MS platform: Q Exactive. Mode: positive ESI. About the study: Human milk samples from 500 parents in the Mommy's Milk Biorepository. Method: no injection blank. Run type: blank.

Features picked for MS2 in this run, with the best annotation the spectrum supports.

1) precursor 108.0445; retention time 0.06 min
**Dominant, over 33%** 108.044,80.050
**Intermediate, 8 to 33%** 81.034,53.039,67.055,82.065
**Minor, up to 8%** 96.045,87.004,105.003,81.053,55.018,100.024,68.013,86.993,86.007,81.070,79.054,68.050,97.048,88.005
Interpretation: Ion formula C6H6NO+; adduct and structure open.
Chance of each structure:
- 18% 3-amino-4-hydroxycyclohexa-2,5-dien-1-one, NC1=CC(=O)C=CC1O as [M+H-H2O]+
- 5% Pyridine-3-carbaldehyde, O=Cc1cccnc1 as [M+H]+
- 77% other
Fragment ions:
- 53.039 C4H5+ (loss of C2HNO)
- 55.018 C3H3O+ (loss of C3H3N)
- 68.013 C3H2NO+ (loss of C3H4)
- 80.050 C5H6N+ (loss of CO)
- 81.034 C5H5O+ (loss of HCN)
- 108.044 precursor

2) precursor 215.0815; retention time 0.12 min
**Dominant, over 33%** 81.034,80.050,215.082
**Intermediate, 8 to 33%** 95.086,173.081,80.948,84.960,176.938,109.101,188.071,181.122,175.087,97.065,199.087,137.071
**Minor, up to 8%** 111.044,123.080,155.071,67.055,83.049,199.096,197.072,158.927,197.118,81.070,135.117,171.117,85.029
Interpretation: Tentative composition C12H11N2O2+.
Fragment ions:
- 67.055 C5H7+
- 80.050 C5H6N+
- 81.034 C5H5O+
- 83.049 C5H7O+
- 85.029 C4H5O2+
- 111.044 C6H7O2+
- 188.071 C11H10NO2+ (loss of HCN)
- 197.072 C12H9N2O+ (loss of H2O)
- 215.082 precursor

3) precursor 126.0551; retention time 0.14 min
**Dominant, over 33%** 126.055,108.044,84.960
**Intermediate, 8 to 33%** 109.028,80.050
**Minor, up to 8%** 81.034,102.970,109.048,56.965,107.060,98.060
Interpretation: C6H8NO2+; most likely C6H7NO2 as [M+H]+. No structure assigned. Class: Phenols.
Chance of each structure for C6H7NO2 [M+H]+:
- 11% 4-aminobenzene-1,3-diol, Nc1ccc(O)cc1O
- 11% 4-Aminocatechol, Nc1ccc(O)c(O)c1
- 7% 3-aminobenzene-1,2-diol, Nc1cccc(O)c1O
- 5% 2-aminobenzene-1,3-diol, Nc1c(O)cccc1O
- 4% aminohydroquinone, Nc1cc(O)ccc1O
- 62% other
Fragment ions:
- 80.050 C5H6N+ (loss of CH2O2)
- 81.034 C5H5O+ (loss of CH3NO)
- 108.044 C6H6NO+ (loss of H2O)
- 109.028 C6H5O2+ (loss of NH3)
- 126.055 precursor
